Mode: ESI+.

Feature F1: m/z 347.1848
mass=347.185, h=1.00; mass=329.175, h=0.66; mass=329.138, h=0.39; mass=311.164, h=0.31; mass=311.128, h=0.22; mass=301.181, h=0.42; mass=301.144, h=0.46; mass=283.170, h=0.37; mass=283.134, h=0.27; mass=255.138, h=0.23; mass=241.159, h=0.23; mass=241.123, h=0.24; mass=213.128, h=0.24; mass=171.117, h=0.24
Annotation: Composition C20H27O5+; not identified further. Estimated probability 1.00. Observed at 6.6 min.
Assigned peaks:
  347.185 precursor
  329.175 C20H25O4+ (loss of H2O)
  311.164 C20H23O3+ (loss of 2 H2O)
  301.181 C19H25O3+ (loss of CH2O2)
  301.144 C18H21O4+ (loss of C2H6O)
  283.170 C19H23O2+ (loss of CH2O2 + H2O)
  283.134 C18H19O3+ (loss of C2H8O2)
  255.138 C17H19O2+ (loss of C3H8O3)
  241.159 C17H21O+
  241.123 C16H17O2+
  213.128 C15H17O+
  171.117 C13H15+

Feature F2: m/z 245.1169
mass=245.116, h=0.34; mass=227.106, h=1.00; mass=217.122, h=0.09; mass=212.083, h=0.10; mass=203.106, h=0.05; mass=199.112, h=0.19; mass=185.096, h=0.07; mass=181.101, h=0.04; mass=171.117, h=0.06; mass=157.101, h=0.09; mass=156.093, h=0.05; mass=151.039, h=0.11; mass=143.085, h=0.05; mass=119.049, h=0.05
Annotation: Composition C15H17O3+; not identified further. Estimated probability 1.00. Observed at 6.4 min.
Assigned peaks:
  245.116 precursor
  227.106 C15H15O2+ (loss of H2O)
  217.122 C14H17O2+ (loss of CO)
  199.112 C14H15O+ (loss of CH2O2)
  185.096 C13H13O+ (loss of C2H4O2)
  181.101 C14H13+ (loss of CH2O2 + H2O)
  171.117 C13H15+ (loss of C2H2O3)
  157.101 C12H13+ (loss of C3H4O3)
  151.039 C8H7O3+ (loss of C7H10)
  143.085 C11H11+
  119.049 C8H7O+

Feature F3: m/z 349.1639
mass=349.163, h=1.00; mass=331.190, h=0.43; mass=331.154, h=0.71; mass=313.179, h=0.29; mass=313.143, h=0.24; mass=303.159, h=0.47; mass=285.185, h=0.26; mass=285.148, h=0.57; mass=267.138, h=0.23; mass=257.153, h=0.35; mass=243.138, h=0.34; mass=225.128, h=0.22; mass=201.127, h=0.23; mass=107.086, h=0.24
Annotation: Unknown. Observed at 6.4 min.

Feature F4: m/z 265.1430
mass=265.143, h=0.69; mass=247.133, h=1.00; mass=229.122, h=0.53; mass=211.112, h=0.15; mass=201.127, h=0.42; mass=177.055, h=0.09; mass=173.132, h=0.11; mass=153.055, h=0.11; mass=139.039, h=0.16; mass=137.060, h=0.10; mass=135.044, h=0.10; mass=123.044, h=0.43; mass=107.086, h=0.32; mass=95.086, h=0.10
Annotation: Likely formula C15H20O4 ([M+H]+, ion C15H21O4+). Likely class: Prenol lipids. Estimated probability 0.96. Observed at 6.3 min.
Assigned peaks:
  265.143 precursor
  247.133 C15H19O3+ (loss of H2O)
  229.122 C15H17O2+ (loss of 2 H2O)
  211.112 C15H15O+ (loss of 3 H2O)
  201.127 C14H17O+ (loss of CH2O2 + H2O)
  177.055 C10H9O3+ (loss of C5H12O)
  173.132 C13H17+ (loss of C2H4O4)
  153.055 C8H9O3+
  139.039 C7H7O3+
  137.060 C8H9O2+
  135.044 C8H7O2+
  123.044 C7H7O2+
  107.086 C8H11+
  95.086 C7H11+

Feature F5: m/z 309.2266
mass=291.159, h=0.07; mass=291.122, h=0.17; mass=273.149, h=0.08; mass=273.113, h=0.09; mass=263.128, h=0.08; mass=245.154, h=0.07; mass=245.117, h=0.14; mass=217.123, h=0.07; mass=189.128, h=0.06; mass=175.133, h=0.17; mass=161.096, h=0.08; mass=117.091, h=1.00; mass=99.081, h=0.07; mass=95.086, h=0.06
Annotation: Likely formula C15H32O6 ([M+H]+, ion C15H33O6+). Estimated probability 0.98. Observed at 5.8 min.
Assigned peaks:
  175.133 C9H19O3+
  161.096 C11H13O+
  117.091 C6H13O2+
  99.081 C6H11O+
  95.086 C7H11+

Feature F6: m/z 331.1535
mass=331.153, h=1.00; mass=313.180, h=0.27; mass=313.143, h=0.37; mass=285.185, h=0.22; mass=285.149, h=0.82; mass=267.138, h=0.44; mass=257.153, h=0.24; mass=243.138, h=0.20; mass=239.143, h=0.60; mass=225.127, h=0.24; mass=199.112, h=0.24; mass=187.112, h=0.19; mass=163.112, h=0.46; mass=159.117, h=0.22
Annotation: Composition C19H23O5+; not identified further. May be an in-source fragment. Estimated probability 1.00. Observed at 6.4 min.
Assigned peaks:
  331.153 precursor
  313.143 C19H21O4+ (loss of H2O)
  285.149 C18H21O3+ (loss of CH2O2)
  267.138 C18H19O2+ (loss of CH2O2 + H2O)
  243.138 C16H19O2+ (loss of C3H4O3)
  239.143 C17H19O+ (loss of C2H4O4)
  225.127 C16H17O+
  199.112 C14H15O+
  187.112 C13H15O+
  163.112 C11H15O+
  159.117 C12H15+

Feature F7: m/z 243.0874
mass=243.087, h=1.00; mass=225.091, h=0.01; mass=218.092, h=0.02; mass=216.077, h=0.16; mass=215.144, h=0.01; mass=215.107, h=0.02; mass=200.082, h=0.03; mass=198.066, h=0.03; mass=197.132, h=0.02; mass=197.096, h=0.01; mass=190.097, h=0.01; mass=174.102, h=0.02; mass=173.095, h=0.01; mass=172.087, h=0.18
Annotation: [M+H]+ of C12H10N4O2. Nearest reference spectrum lumichrome, c1c(C)c(C)cc2nc3[nH]c(=O)[nH]c(=O)c3nc12; the fit is partial, so an isomer is as likely. Belongs to Organoheterocyclic compounds > Pteridines and derivatives. Observed at 5.6 min.
Assigned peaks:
  243.087 precursor
  216.077 C11H10N3O2+ (loss of HCN)
  200.082 C11H10N3O+ (loss of HNCO)
  198.066 C11H8N3O+ (loss of CH3NO)
  172.087 C10H10N3+ (loss of C2HNO2)

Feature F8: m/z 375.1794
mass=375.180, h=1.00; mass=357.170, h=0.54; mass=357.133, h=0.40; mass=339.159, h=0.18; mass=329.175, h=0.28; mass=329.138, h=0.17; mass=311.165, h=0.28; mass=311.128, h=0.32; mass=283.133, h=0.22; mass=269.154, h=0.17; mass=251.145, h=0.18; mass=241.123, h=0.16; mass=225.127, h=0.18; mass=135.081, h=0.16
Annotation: Composition C21H27O6+; not identified further. Estimated probability 1.00. Observed at 6.2 min.
Assigned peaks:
  375.180 precursor
  357.170 C21H25O5+ (loss of H2O)
  339.159 C21H23O4+ (loss of 2 H2O)
  329.175 C20H25O4+ (loss of CH2O2)
  329.138 C19H21O5+ (loss of C2H6O)
  311.165 C20H23O3+ (loss of CH2O2 + H2O)
  311.128 C19H19O4+ (loss of C2H8O2)
  283.133 C18H19O3+ (loss of C3H8O3)
  269.154 C18H21O2+
  251.145 C18H19O+
  241.123 C16H17O2+
  225.127 C16H17O+
  135.081 C9H11O+

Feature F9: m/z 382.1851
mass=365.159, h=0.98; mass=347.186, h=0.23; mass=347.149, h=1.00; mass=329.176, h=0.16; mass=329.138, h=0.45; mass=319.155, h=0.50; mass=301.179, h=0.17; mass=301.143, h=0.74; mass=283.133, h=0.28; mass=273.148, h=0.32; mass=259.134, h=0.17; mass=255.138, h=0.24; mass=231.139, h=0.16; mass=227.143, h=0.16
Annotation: Likely formula C19H24O7 ([M+NH4]+, ion C19H28NO7+). Estimated probability 0.96. Observed at 5.8 min.
Assigned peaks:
  365.159 C19H25O7+ (loss of NH3)
  347.149 C19H23O6+ (loss of H2O + NH3)
  329.138 C19H21O5+ (loss of 2 H2O + NH3)
  319.155 C18H23O5+ (loss of CH5NO2)
  301.143 C18H21O4+ (loss of CH7NO3)
  283.133 C18H19O3+ (loss of CH9NO4)
  273.148 C17H21O3+
  259.134 C16H19O3+
  255.138 C17H19O2+
  231.139 C15H19O2+
  227.143 C16H19O+

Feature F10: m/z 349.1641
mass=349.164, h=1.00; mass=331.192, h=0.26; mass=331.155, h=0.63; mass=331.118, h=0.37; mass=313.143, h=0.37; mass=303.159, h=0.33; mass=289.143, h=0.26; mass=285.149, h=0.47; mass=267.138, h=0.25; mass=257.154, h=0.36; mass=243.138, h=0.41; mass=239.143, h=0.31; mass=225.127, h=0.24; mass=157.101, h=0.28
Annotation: Composition C19H25O6+; not identified further. Estimated probability 1.00. Observed at 5.7 min.
Assigned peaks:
  349.164 precursor
  331.155 C19H23O5+ (loss of H2O)
  313.143 C19H21O4+ (loss of 2 H2O)
  303.159 C18H23O4+ (loss of CH2O2)
  289.143 C17H21O4+ (loss of C2H4O2)
  285.149 C18H21O3+ (loss of CH2O2 + H2O)
  267.138 C18H19O2+ (loss of CH6O4)
  257.154 C17H21O2+ (loss of C2H4O4)
  243.138 C16H19O2+
  239.143 C17H19O+
  225.127 C16H17O+
  157.101 C12H13+

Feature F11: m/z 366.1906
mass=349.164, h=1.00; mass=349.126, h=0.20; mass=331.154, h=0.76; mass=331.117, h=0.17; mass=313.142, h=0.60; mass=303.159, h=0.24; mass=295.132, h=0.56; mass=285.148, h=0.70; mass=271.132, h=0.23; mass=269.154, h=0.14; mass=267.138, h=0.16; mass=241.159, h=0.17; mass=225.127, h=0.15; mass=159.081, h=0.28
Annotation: Likely formula C19H24O6 ([M+NH4]+, ion C19H28NO6+). Estimated probability 0.99. Observed at 5.6 min.
Structure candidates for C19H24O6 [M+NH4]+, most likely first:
  10% C=C(C)C1CC=C2C(=O)OC(CC3(C)CC(=O)C(CC(=O)C1)O3)C2O
  8% Abyssomicin I, CC1CCC(=O)C2=C3OC4(C)C(C)CC3(OC2=O)C(C=CC1O)C4O
  82% not listed
Assigned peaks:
  349.164 C19H25O6+ (loss of NH3)
  331.154 C19H23O5+ (loss of H2O + NH3)
  303.159 C18H23O4+ (loss of CH5NO2)
  269.154 C18H21O2+ (loss of CH7NO4)
  267.138 C18H19O2+ (loss of CH9NO4)
  241.159 C17H21O+
  225.127 C16H17O+
  159.081 C11H11O+

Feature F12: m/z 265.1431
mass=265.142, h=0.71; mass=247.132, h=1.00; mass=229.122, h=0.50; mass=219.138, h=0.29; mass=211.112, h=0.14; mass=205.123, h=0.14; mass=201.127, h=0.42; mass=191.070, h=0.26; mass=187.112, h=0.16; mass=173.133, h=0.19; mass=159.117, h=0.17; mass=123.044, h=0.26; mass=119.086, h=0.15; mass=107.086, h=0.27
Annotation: No confident match or formula. Observed at 6.5 min.

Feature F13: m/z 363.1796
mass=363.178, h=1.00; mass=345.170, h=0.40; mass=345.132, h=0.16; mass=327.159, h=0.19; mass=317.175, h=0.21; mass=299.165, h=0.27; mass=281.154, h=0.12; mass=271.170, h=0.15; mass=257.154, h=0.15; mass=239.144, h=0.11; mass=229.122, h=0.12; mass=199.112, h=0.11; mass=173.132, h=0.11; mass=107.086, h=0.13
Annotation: Unknown. Observed at 6.6 min.

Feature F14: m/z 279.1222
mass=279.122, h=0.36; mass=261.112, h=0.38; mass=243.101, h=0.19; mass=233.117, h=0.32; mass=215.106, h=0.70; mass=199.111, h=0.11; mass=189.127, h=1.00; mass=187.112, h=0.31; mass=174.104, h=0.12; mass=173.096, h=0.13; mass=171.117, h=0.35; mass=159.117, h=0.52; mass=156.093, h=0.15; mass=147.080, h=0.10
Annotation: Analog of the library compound (CC1C(=O)OC2C1CCC1(C)C(=O)C(=O)C(O)C(C)C21); mass difference -2.0157, -H2. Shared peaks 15, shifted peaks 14. That gives C15H18O5 ([M+H]+). Reads as two fewer hydrogens (one more ring or double bond). The formula is firmer than the structure. Observed at 6.0 min.
Assigned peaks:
  279.122 precursor
  261.112 C15H17O4+ (loss of H2O)
  243.101 C15H15O3+ (loss of 2 H2O)
  233.117 C14H17O3+ (loss of CH2O2)
  215.106 C14H15O2+ (loss of CH2O2 + H2O)
  189.127 C13H17O+ (loss of C2H2O4)
  187.112 C13H15O+ (loss of C2H4O4)
  174.104 C12H14O+•
  173.096 C12H13O+
  171.117 C13H15+
  159.117 C12H15+
  156.093 C12H12+•
  147.080 C10H11O+

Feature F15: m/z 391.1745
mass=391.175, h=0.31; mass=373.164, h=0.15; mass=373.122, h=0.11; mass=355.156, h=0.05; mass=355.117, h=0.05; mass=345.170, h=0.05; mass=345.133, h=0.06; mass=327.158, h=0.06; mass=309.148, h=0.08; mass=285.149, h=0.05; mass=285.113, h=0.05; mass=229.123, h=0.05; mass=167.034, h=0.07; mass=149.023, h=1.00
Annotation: Composition C21H27O7+; not identified further. Estimated probability 1.00. Observed at 5.6 min.
Assigned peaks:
  391.175 precursor
  373.164 C21H25O6+ (loss of H2O)
  355.156 C21H23O5+ (loss of 2 H2O)
  345.170 C20H25O5+ (loss of CH2O2)
  345.133 C19H21O6+ (loss of C2H6O)
  309.148 C20H21O3+ (loss of CH6O4)
  285.149 C18H21O3+
  285.113 C17H17O4+
  229.123 C15H17O2+
  167.034 C8H7O4+
  149.023 C8H5O3+

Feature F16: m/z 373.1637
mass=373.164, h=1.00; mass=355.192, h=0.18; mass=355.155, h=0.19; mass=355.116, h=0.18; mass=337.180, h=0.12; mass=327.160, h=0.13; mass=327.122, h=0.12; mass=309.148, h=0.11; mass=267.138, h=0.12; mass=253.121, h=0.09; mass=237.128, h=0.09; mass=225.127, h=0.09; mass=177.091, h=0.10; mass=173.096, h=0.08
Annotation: Composition C21H25O6+; not identified further. Estimated probability 0.95. Observed at 5.7 min.
Assigned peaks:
  373.164 precursor
  355.155 C21H23O5+ (loss of H2O)
  327.160 C20H23O4+ (loss of CH2O2)
  327.122 C19H19O5+ (loss of C2H6O)
  309.148 C20H21O3+ (loss of CH2O2 + H2O)
  267.138 C18H19O2+
  237.128 C17H17O+
  225.127 C16H17O+
  177.091 C11H13O2+
  173.096 C12H13O+

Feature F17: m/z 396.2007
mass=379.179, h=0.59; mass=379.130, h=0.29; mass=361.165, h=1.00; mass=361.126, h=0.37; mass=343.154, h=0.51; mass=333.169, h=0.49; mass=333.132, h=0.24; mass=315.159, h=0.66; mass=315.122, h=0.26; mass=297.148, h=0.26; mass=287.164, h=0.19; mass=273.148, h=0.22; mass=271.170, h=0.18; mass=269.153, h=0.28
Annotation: Likely formula C20H26O7 ([M+NH4]+, ion C20H30NO7+). Estimated probability 0.95. Observed at 6.1 min.
Assigned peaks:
  361.165 C20H25O6+ (loss of H2O + NH3)
  343.154 C20H23O5+ (loss of 2 H2O + NH3)
  333.169 C19H25O5+ (loss of CH5NO2)
  315.159 C19H23O4+ (loss of CH7NO3)
  297.148 C19H21O3+ (loss of CH9NO4)
  287.164 C18H23O3+
  273.148 C17H21O3+
  271.170 C18H23O2+
  269.153 C18H21O2+

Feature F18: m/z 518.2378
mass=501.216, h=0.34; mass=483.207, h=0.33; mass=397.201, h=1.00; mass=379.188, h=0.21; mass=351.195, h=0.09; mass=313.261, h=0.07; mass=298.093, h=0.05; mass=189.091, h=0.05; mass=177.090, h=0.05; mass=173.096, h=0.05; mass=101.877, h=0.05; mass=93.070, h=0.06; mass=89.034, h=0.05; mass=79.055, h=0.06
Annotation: Likely formula C27H32O9 ([M+NH4]+, ion C27H36NO9+). Estimated probability 0.96. Observed at 6.0 min.
Assigned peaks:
  501.216 C27H33O9+ (loss of NH3)
  397.201 C24H29O5+
  351.195 C23H27O3+
  298.093 C13H16NO7+
  189.091 C12H13O2+
  173.096 C12H13O+
  93.070 C7H9+
  79.055 C6H7+

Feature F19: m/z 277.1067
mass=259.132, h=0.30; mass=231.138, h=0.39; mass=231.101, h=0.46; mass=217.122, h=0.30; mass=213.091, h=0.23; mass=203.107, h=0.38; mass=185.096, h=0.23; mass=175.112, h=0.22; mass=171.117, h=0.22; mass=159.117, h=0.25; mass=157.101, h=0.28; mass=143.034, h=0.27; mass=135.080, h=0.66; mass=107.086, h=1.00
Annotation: Composition C15H17O5+; not identified further. Estimated probability 0.99. Observed at 6.5 min.
Assigned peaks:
  231.101 C14H15O3+ (loss of CH2O2)
  213.091 C14H13O2+ (loss of CH2O2 + H2O)
  203.107 C13H15O2+ (loss of C2H2O3)
  185.096 C13H13O+ (loss of C2H4O4)
  175.112 C12H15O+
  171.117 C13H15+
  159.117 C12H15+
  157.101 C12H13+
  143.034 C6H7O4+
  135.080 C9H11O+
  107.086 C8H11+

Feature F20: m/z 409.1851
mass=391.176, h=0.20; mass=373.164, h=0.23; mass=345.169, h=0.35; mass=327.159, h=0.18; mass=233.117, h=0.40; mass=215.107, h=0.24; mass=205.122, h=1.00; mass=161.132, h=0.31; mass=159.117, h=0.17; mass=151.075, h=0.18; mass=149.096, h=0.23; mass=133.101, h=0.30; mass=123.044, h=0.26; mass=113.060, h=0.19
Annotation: Likely formula C21H28O8 ([M+H]+, ion C21H29O8+). Estimated probability 0.95. Observed at 5.6 min.
Assigned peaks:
  391.176 C21H27O7+ (loss of H2O)
  373.164 C21H25O6+ (loss of 2 H2O)
  345.169 C20H25O5+ (loss of CH2O2 + H2O)
  327.159 C20H23O4+ (loss of CH6O4)
  233.117 C14H17O3+
  215.107 C14H15O2+
  205.122 C13H17O2+
  161.132 C12H17+
  159.117 C12H15+
  151.075 C9H11O2+
  149.096 C10H13O+
  133.101 C10H13+
  123.044 C7H7O2+
  113.060 C6H9O2+

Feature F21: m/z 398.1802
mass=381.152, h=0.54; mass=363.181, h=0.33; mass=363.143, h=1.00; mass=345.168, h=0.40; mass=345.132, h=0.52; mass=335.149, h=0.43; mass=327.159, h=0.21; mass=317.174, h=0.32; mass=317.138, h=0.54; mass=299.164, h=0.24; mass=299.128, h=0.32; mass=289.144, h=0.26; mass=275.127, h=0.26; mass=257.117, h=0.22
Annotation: Likely formula C19H24O8 ([M+NH4]+, ion C19H28NO8+). Estimated probability 0.97. Observed at 5.8 min.
Assigned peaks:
  363.143 C19H23O7+ (loss of H2O + NH3)
  335.149 C18H23O6+ (loss of CH5NO2)
  299.128 C18H19O4+ (loss of CH9NO4)
  289.144 C17H21O4+
  275.127 C16H19O4+
  257.117 C16H17O3+

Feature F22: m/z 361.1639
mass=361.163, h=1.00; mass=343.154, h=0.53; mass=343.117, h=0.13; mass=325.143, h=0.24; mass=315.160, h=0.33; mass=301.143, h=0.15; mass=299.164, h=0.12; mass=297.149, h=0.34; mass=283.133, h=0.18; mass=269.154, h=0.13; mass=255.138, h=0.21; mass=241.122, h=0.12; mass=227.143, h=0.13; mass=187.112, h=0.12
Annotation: No confident match or formula. Observed at 6.4 min.

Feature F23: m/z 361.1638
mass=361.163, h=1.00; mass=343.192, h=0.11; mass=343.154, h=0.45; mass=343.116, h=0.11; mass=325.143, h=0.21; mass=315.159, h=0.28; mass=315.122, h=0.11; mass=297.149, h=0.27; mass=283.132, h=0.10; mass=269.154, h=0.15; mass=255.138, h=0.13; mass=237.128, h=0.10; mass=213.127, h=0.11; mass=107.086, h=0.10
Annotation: Not annotated. Observed at 6.5 min.

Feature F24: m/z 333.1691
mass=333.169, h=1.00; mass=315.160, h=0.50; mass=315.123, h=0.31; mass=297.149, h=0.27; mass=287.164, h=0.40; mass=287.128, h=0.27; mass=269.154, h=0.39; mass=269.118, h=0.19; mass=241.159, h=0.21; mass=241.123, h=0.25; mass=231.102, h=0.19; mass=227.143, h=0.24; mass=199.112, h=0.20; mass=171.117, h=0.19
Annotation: Composition C19H25O5+; not identified further. Estimated probability 1.00. Observed at 6.1 min.
Assigned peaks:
  333.169 precursor
  315.160 C19H23O4+ (loss of H2O)
  297.149 C19H21O3+ (loss of 2 H2O)
  287.164 C18H23O3+ (loss of CH2O2)
  287.128 C17H19O4+ (loss of C2H6O)
  269.154 C18H21O2+ (loss of CH2O2 + H2O)
  269.118 C17H17O3+ (loss of C2H8O2)
  241.159 C17H21O+ (loss of C2H4O4)
  241.123 C16H17O2+ (loss of C3H8O3)
  231.102 C14H15O3+
  227.143 C16H19O+
  199.112 C14H15O+
  171.117 C13H15+

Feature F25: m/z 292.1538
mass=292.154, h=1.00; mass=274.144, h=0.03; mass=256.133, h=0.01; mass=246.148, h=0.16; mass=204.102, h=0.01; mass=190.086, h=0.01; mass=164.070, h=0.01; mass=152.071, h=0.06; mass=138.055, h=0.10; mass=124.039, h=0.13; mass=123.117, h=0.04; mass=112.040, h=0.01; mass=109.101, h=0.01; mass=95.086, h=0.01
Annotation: Likely formula C16H21NO4 ([M+H]+, ion C16H22NO4+). Estimated probability 0.98. Observed at 6.0 min.
Assigned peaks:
  292.154 precursor
  274.144 C16H20NO3+ (loss of H2O)
  256.133 C16H18NO2+ (loss of 2 H2O)
  246.148 C15H20NO2+ (loss of CH2O2)
  204.102 C12H14NO2+ (loss of C4H8O2)
  190.086 C11H12NO2+
  164.070 C9H10NO2+
  152.071 C8H10NO2+
  138.055 C7H8NO2+
  124.039 C6H6NO2+
  123.117 C9H15+
  112.040 C5H6NO2+
  109.101 C8H13+
  95.086 C7H11+

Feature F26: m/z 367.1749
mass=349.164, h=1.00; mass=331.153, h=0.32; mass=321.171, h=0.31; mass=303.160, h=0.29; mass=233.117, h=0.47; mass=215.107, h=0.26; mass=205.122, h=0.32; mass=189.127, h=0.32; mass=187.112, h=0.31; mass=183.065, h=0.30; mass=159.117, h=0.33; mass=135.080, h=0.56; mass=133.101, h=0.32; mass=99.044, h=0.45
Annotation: Likely formula C19H26O7 ([M+H]+, ion C19H27O7+). Estimated probability 0.97. Observed at 6.3 min.
Assigned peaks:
  349.164 C19H25O6+ (loss of H2O)
  331.153 C19H23O5+ (loss of 2 H2O)
  321.171 C18H25O5+ (loss of CH2O2)
  303.160 C18H23O4+ (loss of CH2O2 + H2O)
  233.117 C14H17O3+
  215.107 C14H15O2+
  189.127 C13H17O+
  187.112 C13H15O+
  183.065 C9H11O4+
  159.117 C12H15+
  135.080 C9H11O+
  133.101 C10H13+
  99.044 C5H7O2+

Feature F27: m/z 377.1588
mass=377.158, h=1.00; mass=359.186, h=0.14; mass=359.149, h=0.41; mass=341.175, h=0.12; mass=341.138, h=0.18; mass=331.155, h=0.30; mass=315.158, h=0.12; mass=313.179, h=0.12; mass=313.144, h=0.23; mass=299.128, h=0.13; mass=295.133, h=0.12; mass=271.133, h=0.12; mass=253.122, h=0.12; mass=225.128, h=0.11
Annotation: Unknown. Observed at 5.8 min.

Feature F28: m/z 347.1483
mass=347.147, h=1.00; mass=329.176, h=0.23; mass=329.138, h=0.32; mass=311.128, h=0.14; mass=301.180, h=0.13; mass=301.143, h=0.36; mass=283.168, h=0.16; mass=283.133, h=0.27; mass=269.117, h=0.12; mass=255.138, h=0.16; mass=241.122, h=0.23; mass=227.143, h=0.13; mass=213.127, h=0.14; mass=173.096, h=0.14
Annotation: Unassigned. Observed at 5.8 min.

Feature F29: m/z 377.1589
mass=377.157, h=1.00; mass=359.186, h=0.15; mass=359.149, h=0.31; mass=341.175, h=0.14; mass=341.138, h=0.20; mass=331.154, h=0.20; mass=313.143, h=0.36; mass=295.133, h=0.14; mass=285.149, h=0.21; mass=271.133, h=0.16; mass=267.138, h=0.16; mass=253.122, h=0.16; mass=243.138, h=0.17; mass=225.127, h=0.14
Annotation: No confident match or formula. Observed at 6.0 min.

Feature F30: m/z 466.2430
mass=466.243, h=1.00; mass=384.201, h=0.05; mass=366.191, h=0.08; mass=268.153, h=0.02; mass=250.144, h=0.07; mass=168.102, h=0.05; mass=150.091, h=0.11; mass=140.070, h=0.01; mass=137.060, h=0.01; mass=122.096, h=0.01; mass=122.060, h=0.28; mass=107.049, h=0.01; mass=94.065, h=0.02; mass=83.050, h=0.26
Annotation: Composition C24H36NO8+; not identified further. Estimated probability 0.92. Observed at 6.4 min.
Assigned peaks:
  466.243 precursor
  384.201 C19H30NO7+ (loss of C5H6O)
  366.191 C19H28NO6+
  250.144 C14H20NO3+
  168.102 C9H14NO2+
  150.091 C9H12NO+
  140.070 C7H10NO2+
  137.060 C8H9O2+
  122.096 C8H12N+
  122.060 C7H8NO+
  107.049 C7H7O+
  94.065 C6H8N+
  83.050 C5H7O+

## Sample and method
Source given for the study: environmental samples
Acquired on: Q Exactive
Preparation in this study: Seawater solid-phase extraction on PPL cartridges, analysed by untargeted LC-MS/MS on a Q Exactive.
Material: coastal sea water DOM
Extract: PPL solid-phase extraction
Study: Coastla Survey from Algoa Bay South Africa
